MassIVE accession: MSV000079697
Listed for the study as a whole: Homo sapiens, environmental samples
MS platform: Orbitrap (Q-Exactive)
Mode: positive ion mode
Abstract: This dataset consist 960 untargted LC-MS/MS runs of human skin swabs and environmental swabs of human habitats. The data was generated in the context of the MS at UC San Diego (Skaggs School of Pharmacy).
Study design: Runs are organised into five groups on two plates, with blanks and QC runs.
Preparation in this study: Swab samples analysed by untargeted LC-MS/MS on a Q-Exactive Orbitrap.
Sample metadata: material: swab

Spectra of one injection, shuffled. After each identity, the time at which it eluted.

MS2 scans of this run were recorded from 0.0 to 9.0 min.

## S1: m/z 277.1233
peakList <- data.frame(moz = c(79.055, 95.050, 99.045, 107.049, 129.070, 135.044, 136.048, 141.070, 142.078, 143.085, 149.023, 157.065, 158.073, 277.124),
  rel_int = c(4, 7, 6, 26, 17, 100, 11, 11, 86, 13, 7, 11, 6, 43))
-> The ion is C19H17O2+. Confidence 0.99. Eluted at 1.7 min.
Assigned peaks: 79.055 C6H7+ | 95.050 C6H7O+ | 99.045 C5H7O2+ | 107.049 C7H7O+ | 129.070 C10H9+ | 135.044 C8H7O2+ | 141.070 C11H9+ | 142.078 C11H10+• | 143.085 C11H11+ | 157.065 C11H9O+ | 277.124 precursor

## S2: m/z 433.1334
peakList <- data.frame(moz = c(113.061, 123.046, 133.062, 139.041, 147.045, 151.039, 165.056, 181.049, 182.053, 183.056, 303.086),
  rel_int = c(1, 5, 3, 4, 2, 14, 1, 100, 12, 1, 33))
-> The ion is C18H25O12+. Confidence 0.97. Eluted at 1.3 min.
Assigned peaks: 151.039 C8H7O3+ | 181.049 C9H9O4+ | 303.086 C16H15O6+

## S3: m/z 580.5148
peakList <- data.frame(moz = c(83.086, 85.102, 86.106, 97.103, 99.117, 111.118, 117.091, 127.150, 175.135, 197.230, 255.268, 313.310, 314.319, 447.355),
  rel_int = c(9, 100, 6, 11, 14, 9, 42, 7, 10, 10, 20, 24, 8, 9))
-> Likely formula C32H66O7 ([M+NH4]+, ion C32H70NO7+). Class: Organooxygen compounds. Confidence 0.93. Eluted at 6.6 min.
Candidates for C32H66O7 [M+NH4]+, with the chance of each: CCCCCCCCCCCCCCOCC(C)OCC(C)OCC(C)OCC(C)OCC(C)OCC(C)O (in silico), p=19% | something else, p=81%
Assigned peaks: 83.086 C6H11+ | 85.102 C6H13+ | 99.117 C7H15+ | 117.091 C6H13O2+ | 255.268 C17H35O+ | 313.310 C20H41O2+

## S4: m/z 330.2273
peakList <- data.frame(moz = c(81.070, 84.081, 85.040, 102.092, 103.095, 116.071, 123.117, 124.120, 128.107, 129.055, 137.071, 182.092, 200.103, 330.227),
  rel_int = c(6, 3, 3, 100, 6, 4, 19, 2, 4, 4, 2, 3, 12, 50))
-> Likely formula C17H31NO5 ([M+H]+, ion C17H32NO5+). Class: Fatty Acyls. Confidence 0.90. Eluted at 2.2 min.
Candidates for C17H31NO5 [M+H]+, with the chance of each: CCOC(=O)CCC(=O)OC1CC(C)(C)N(CCO)C(C)(C)C1 (in silico), p=20% | CCOC(=O)CCC(=O)OC(C)N1C(C)(C)CC(O)CC1(C)C, p=3% | something else, p=77%
Assigned peaks: 81.070 C6H9+ | 102.092 C5H12NO+ | 123.117 C9H15+ | 128.107 C7H14NO+ | 129.055 C6H9O3+ | 330.227 precursor

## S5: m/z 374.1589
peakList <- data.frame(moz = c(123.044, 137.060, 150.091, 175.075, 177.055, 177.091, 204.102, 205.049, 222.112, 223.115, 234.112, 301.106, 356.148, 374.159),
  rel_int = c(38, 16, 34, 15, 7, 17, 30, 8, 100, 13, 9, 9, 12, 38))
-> Likely formula C20H23NO6 ([M+H]+, ion C20H24NO6+). Confidence 0.93. Eluted at 2.1 min.
Assigned peaks: 123.044 C7H7O2+ | 137.060 C8H9O2+ | 150.091 C9H12NO+ | 175.075 C11H11O2+ | 177.055 C10H9O3+ | 177.091 C11H13O2+ | 204.102 C12H14NO2+ | 205.049 C11H9O4+ | 222.112 C12H16NO3+ | 234.112 C13H16NO3+ | 301.106 C17H17O5+ (C3H7NO lost) | 356.148 C20H22NO5+ (H2O lost) | 374.159 precursor

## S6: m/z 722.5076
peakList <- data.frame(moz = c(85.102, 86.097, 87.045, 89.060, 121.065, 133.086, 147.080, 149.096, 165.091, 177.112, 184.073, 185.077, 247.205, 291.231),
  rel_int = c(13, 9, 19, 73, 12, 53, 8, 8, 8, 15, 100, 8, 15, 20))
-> Precursor ion composition C41H73NO7P+; no structure assigned. Eluted at 5.4 min.
Assigned peaks: 85.102 C6H13+ | 86.097 C5H12N+ | 87.045 C4H7O2+ | 121.065 C8H9O+ | 147.080 C10H11O+ | 165.091 C10H13O2+ | 184.073 C5H15NO4P+ | 247.205 C17H27O+ | 291.231 C19H31O2+

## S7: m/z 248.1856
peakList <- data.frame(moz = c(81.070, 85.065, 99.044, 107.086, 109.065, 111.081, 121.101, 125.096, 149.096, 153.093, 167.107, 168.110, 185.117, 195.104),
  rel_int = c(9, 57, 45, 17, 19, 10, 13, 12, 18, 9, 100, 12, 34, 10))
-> Ion formula probably C12H26NO4+. Confidence 0.85. Eluted at 1.4 min.
Assigned peaks: 81.070 C6H9+ | 85.065 C5H9O+ | 99.044 C5H7O2+ | 107.086 C8H11+ | 109.065 C7H9O+ | 111.081 C7H11O+ | 167.107 C10H15O2+ (C2H11NO2 lost) | 185.117 C10H17O3+ (C2H9NO lost)

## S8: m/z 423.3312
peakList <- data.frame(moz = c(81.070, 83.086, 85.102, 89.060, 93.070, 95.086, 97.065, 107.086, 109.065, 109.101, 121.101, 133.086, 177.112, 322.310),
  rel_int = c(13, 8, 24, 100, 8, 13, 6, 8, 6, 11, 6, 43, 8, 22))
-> The ion is C22H47O7+. This ion alone may not settle the call. Confidence 0.95. Eluted at 5.3 min.
Assigned peaks: 81.070 C6H9+ | 83.086 C6H11+ | 85.102 C6H13+ | 89.060 C4H9O2+ | 93.070 C7H9+ | 95.086 C7H11+ | 97.065 C6H9O+ | 107.086 C8H11+ | 109.065 C7H9O+ | 109.101 C8H13+ | 133.086 C6H13O3+ | 177.112 C8H17O4+

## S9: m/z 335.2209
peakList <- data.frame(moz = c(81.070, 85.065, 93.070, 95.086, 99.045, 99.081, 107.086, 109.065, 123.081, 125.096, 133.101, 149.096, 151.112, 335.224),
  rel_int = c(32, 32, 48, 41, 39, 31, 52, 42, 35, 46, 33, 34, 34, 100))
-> The ion is C20H31O4+. Confidence 1.00. Eluted at 4.0 min.
Assigned peaks: 81.070 C6H9+ | 85.065 C5H9O+ | 93.070 C7H9+ | 95.086 C7H11+ | 99.045 C5H7O2+ | 99.081 C6H11O+ | 107.086 C8H11+ | 109.065 C7H9O+ | 133.101 C10H13+ | 151.112 C10H15O+ | 335.224 precursor

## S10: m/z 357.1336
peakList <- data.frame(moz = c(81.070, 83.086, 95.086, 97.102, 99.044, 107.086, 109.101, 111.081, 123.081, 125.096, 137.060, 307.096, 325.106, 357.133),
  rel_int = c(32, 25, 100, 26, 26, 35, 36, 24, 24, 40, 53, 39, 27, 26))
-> The ion is C20H21O6+. Confidence 1.00. Eluted at 3.9 min.
Assigned peaks: 81.070 C6H9+ | 83.086 C6H11+ | 95.086 C7H11+ | 97.102 C7H13+ | 99.044 C5H7O2+ | 107.086 C8H11+ | 109.101 C8H13+ | 111.081 C7H11O+ | 137.060 C8H9O2+ | 307.096 C19H15O4+ (CH6O2 lost) | 325.106 C19H17O5+ (CH4O lost) | 357.133 precursor

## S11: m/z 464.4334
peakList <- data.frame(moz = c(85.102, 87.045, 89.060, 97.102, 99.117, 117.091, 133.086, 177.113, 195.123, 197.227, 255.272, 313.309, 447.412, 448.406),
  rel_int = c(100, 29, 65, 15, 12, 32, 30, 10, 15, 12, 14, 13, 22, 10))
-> Likely formula C26H54O5 ([M+NH4]+, ion C26H58NO5+). Class: Organooxygen compounds. Confidence 0.95. Eluted at 6.3 min.
Candidates for C26H54O5 [M+NH4]+, with the chance of each: CCCCCCCCCCCCCCOCC(C)OCC(C)OCC(C)OCC(C)O (in silico), p=19% | something else, p=81%
Assigned peaks: 85.102 C6H13+ | 87.045 C4H7O2+ | 97.102 C7H13+ | 99.117 C7H15+ | 117.091 C6H13O2+ | 195.123 C8H19O5+ | 197.227 C14H29+

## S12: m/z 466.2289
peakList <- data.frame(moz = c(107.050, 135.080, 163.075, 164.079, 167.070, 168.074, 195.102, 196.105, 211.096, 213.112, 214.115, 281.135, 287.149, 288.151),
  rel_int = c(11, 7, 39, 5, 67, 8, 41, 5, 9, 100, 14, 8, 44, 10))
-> Likely formula C20H32O11 ([M+NH4]+, ion C20H36NO11+). Confidence 1.00. Eluted at 2.1 min.
Candidates for C20H32O11 [M+NH4]+, with the chance of each: COc1cc(CCCO)cc(OC)c1OC(CO)COC1OC(CO)C(O)C(O)C1O (in silico), p=14% | COc1cc(OC(CO)COC2OC(CO)C(O)C(O)C2O)c(OC)cc1CCCO, p=6% | something else, p=80%
Assigned peaks: 107.050 C7H7O+ | 163.075 C10H11O2+ | 167.070 C9H11O3+ | 195.102 C11H15O3+ | 211.096 C11H15O4+ | 213.112 C11H17O4+ | 287.149 C14H23O6+

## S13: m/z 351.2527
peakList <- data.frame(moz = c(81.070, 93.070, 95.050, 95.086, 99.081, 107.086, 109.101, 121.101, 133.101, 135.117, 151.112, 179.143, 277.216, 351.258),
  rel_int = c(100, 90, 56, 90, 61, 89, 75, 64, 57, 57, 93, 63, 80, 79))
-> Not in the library, but it fragments like FA 18:3;O offset by +56.0262 = +C3H4O. 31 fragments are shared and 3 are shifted. That gives C21H34O4 ([M+H]+). The formula is firmer than the structure. Eluted at 5.1 min.
Assigned peaks: 81.070 C6H9+ | 93.070 C7H9+ | 95.050 C6H7O+ | 95.086 C7H11+ | 99.081 C6H11O+ | 107.086 C8H11+ | 109.101 C8H13+ | 133.101 C10H13+ | 135.117 C10H15+ | 151.112 C10H15O+ | 179.143 C12H19O+ | 277.216 C18H29O2+ (C3H6O2 lost)

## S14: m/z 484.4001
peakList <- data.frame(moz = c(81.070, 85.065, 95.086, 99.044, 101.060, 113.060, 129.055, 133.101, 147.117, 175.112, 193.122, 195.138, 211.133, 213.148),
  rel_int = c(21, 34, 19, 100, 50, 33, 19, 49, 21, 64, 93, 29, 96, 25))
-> Likely formula C28H50O5 ([M+NH4]+, ion C28H54NO5+). Confidence 0.94. Eluted at 6.1 min.
Assigned peaks: 81.070 C6H9+ | 85.065 C5H9O+ | 95.086 C7H11+ | 99.044 C5H7O2+ | 101.060 C5H9O2+ | 113.060 C6H9O2+ | 129.055 C6H9O3+ | 133.101 C10H13+ | 147.117 C11H15+ | 175.112 C12H15O+ | 193.122 C12H17O2+ | 195.138 C12H19O2+ | 211.133 C12H19O3+ | 213.148 C12H21O3+

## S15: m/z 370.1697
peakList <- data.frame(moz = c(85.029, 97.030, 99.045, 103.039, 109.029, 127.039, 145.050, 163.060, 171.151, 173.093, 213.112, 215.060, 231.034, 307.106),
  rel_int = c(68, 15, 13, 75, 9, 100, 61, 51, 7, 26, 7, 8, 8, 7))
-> Likely formula C14H24O10 ([M+NH4]+, ion C14H28NO10+). Class: Saccharolipids. Confidence 0.98. Eluted at 1.2 min.
Candidates for C14H24O10 [M+NH4]+, with the chance of each: CCOC1OC(COC(=O)CC(C)(O)CC(=O)O)C(O)C(O)C1O, p=23% | CCOC1OC(CO)C(OC(=O)CC(C)(O)CC(=O)O)C(O)C1O, p=7% | something else, p=70%
Assigned peaks: 85.029 C4H5O2+ | 99.045 C5H7O2+ | 103.039 C4H7O3+ | 109.029 C6H5O2+ | 127.039 C6H7O3+ | 145.050 C6H9O4+ | 163.060 C6H11O5+ | 213.112 C11H17O4+ | 231.034 C5H11O10+

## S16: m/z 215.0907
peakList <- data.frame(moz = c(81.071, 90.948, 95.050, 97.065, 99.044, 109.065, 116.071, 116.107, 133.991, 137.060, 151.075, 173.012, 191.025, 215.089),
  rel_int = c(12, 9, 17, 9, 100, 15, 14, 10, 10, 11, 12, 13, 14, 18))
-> The ion is C10H15O5+. This ion alone may not settle the call. Confidence 0.95. Eluted at 0.5 min.
Assigned peaks: 81.071 C6H9+ | 95.050 C6H7O+ | 97.065 C6H9O+ | 99.044 C5H7O2+ | 109.065 C7H9O+ | 137.060 C8H9O2+ (C2H6O3 lost) | 151.075 C9H11O2+ (CH2O2 + H2O lost)
